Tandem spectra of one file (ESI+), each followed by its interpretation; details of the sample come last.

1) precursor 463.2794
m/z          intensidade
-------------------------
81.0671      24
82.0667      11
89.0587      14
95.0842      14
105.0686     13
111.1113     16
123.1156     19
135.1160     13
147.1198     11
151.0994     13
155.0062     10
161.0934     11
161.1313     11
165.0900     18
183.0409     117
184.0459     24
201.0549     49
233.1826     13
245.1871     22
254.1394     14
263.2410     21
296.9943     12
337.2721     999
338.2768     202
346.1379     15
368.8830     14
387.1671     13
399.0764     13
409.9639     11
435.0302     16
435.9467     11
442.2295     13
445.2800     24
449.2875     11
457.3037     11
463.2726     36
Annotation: Likely formula C23H43O7P ([M+H]+, ion C23H44O7P+). Estimated probability 0.95. Retention time: 8.0 min.
Structure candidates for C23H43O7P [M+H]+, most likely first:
- CCCCCC=CCC=CCCCCCCCC(=O)OCC(O)COP(=O)(O)OCC: 0.50
- CCCCCC=CCC=CCCCCCCCC(=O)OCC(O)COP(=O)(OC)OC (in silico): 0.04
- CCCCCC=CCC=CCCCCCCCC(=O)OC(CO)COP(=O)(O)OCC (in silico): 0.03
- none of these: 0.43
Peak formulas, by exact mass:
- 337.2721 C21H37O3+
- 201.0549 C12H9O3+
- 183.0409 C5H12O5P+

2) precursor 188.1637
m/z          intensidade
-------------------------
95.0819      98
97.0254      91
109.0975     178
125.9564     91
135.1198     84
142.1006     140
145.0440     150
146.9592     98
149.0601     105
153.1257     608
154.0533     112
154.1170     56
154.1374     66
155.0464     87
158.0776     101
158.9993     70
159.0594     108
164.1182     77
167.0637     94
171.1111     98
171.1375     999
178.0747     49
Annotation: Ion formula C10H22NO2+; adduct and structure open. Estimated probability 0.99. Retention time: 3.2 min.
Peak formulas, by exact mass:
- 171.1375 C10H19O2+ (NH3 lost)
- 153.1257 C10H17O+ (H2O + NH3 lost)

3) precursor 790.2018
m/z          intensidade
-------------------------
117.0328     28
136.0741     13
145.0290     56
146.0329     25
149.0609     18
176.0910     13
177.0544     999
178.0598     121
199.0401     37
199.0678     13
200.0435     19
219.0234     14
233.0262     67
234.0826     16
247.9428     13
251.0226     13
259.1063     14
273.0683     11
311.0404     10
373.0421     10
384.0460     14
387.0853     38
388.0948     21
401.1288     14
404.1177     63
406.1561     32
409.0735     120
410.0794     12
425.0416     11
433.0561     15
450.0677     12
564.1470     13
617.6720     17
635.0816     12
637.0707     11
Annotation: Likely formula C16H18O11 ([2M+NH4]+, ion C32H40NO22+). Another ion of the same compound would help confirm this. Estimated probability 0.92. Retention time: 1.5 min.
Peak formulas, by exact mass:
- 409.0735 C18H17O11+
- 404.1177 C16H22NO11+
- 233.0262 C8H9O8+
- 177.0544 C10H9O3+
- 145.0290 C9H5O2+

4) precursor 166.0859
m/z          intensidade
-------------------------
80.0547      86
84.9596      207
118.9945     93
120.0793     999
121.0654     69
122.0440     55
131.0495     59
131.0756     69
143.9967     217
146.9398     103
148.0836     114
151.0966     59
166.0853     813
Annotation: [M+H]+ of C9H11NO2: Phenylalanine, NC(Cc1ccccc1)C(=O)O. Class: Carboxylic acids and derivatives. Estimated probability 0.93. Retention time: 0.9 min.
Structure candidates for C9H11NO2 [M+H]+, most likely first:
- Phenylalanine, NC(Cc1ccccc1)C(=O)O: 0.93
- none of these: 0.07
Peak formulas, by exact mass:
- 166.0853 C9H12NO2+ (precursor)
- 131.0495 C9H7O+ (H2O + NH3 lost)
- 121.0654 C8H9O+ (CH3NO lost)
- 120.0793 C8H10N+ phenylalanine immonium

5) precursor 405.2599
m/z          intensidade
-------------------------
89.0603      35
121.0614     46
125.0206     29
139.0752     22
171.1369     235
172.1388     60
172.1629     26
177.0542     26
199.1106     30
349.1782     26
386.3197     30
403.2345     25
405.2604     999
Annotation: Ion formula C22H38NaO5+; adduct and structure open. Another ion of the same compound would help confirm this. Estimated probability 0.90. Retention time: 9.8 min.
Peak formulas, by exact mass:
- 405.2604 C22H38NaO5+ (precursor)
- 199.1106 C14H15O+
- 177.0542 C10H9O3+
- 171.1369 C10H19O2+
- 139.0752 C8H11O2+
- 125.0206 C4H6NaO3+
- 121.0614 C6H10NaO+

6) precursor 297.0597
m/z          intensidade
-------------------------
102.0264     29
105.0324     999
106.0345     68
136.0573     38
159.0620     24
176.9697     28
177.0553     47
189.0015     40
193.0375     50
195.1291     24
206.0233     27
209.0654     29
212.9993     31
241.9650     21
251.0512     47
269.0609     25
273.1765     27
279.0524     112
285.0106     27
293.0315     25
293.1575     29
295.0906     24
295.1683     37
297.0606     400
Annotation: Ion formula C13H13O8+; adduct and structure open. Another ion of the same compound would help confirm this. Estimated probability 0.92. Retention time: 1.1 min.
Peak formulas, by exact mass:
- 297.0606 C13H13O8+ (precursor)
- 189.0015 C6H5O7+
- 177.0553 C10H9O3+
- 105.0324 C7H5O+

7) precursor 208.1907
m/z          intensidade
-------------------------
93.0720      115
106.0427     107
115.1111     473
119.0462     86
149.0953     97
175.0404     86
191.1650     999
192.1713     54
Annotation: Ion formula C10H26NO3+; adduct and structure open. Another ion of the same compound would help confirm this. Estimated probability 0.91. Retention time: 3.9 min.
Peak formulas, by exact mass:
- 191.1650 C10H23O3+ (NH3 lost)
- 115.1111 C7H15O+ (C3H11NO2 lost)

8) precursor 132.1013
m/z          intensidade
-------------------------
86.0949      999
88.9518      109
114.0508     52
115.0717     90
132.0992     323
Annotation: Likely formula C6H13NO2 ([M+H]+, ion C6H14NO2+). Class: Carboxylic acids and derivatives. Estimated probability 0.93. Retention time: 0.4 min.
Structure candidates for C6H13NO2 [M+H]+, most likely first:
- Isoleucine, CCC(C)C(N)C(=O)O: 0.30
- Leucine, CC(C)CC(N)C(=O)O: 0.04
- (2-amino-3-methylbutan-2-yl) formate, CC(C)C(C)(N)OC=O: 0.04
- none of these: 0.62
Peak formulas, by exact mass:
- 86.0949 C5H12N+ (CH2O2 lost)

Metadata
Organism: Citrus sinensis
Instrument: maXis 4G
Study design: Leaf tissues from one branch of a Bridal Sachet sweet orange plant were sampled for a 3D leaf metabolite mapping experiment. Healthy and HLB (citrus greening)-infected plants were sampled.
Material: leaf
Extract: ethanol (100%)
Study: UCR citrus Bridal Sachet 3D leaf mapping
